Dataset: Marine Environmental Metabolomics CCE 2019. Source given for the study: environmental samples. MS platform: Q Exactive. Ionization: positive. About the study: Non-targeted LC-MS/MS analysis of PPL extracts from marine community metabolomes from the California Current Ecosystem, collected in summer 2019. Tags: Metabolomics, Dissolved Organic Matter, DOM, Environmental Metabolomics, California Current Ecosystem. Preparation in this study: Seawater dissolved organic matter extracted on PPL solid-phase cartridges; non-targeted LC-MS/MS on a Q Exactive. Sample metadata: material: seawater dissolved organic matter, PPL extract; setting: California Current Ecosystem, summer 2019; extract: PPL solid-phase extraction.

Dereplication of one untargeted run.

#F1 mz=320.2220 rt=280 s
Abundant (over 50%): 320.2221 [C19H30NO3+ (precursor)]
Less abundant (10 to 50%): 110.0968 [C7H12N+],260.2009 [C17H26NO+ (C2H4O2 lost)],278.2115 [C17H28NO2+ (C2H2O lost)]
Low abundance (up to 10%): 81.0705 [C6H9+],93.0704 [C7H9+],95.0861 [C7H11+],96.0814 [C6H10N+],105.0703 [C8H9+],107.0859 [C8H11+],136.1122 [C9H14N+],162.0914 [C10H12NO+],242.1903 [C17H24N+ (C2H6O3 lost)],302.2113
Annotation: Ion formula C19H30NO3+; adduct and structure open.

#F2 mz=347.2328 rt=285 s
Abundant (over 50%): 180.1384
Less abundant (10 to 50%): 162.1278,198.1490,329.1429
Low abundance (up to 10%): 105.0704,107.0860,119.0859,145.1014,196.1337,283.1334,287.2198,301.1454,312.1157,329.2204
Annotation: Unknown.

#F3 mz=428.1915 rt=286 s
Abundant (over 50%): 329.1391 [C19H21O5+ (CH9NO4 lost)],347.1498 [C19H23O6+ (CH7NO3 lost)],375.1446 [C20H23O7+ (2 H2O + NH3 lost)],393.1553 [C20H25O8+ (H2O + NH3 lost)],411.1700
Less abundant (10 to 50%): 283.1335 [C18H19O3+],287.1286 [C17H19O4+],301.1444 [C18H21O4+],347.1122,351.1449 [C18H23O7+ (C2H7NO2 lost)],357.1344 [C20H21O6+ (H9NO3 lost)],365.1224,365.1608 [C19H25O7+ (CH5NO2 lost)],393.1164
Annotation: C20H30NO9+; most likely C20H26O9 as [M+NH4]+. No structure assigned.

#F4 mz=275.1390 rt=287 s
Abundant (over 50%): 257.1292 [C15H17N2O2+ (H2O lost)],275.1386 [C15H19N2O3+ (precursor)]
Less abundant (10 to 50%): 95.0861 [C7H11+],212.1071 [C14H14NO+ (CH5NO2 lost)],228.0888,229.0972 [C13H13N2O2+ (C2H6O lost)],229.1225,242.1051 [C14H14N2O2+•],257.0909
Low abundance (up to 10%): 105.0704 [C8H9+],157.1016 [C12H13+],159.1169 [C12H15+],187.1118 [C13H15O+ (C2H4N2O2 lost)],230.1173
Annotation: C15H19N2O3+; most likely C15H18N2O3 as [M+H]+. No structure assigned.

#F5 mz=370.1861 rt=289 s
Abundant (over 50%): 289.1442 [C17H21O4+ (CH7NO3 lost)],317.1390 [C18H21O5+ (2 H2O + NH3 lost)],335.1127,335.1499 [C18H23O6+ (H2O + NH3 lost)],353.1228,353.1605 [C18H25O7+ (NH3 lost)]
Less abundant (10 to 50%): 229.1222 [C15H17O2+],243.1382 [C16H19O2+],261.1129 [C15H17O4+],271.1335 [C17H19O3+ (CH9NO4 lost)],289.1079 [C16H17O5+ (C2H11NO2 lost)],307.1182 [C16H19O6+ (C2H9NO lost)],307.1545 [C17H23O5+ (CH5NO2 lost)],317.1022
Annotation: C18H28NO7+; most likely C18H24O7 as [M+NH4]+. No structure assigned.
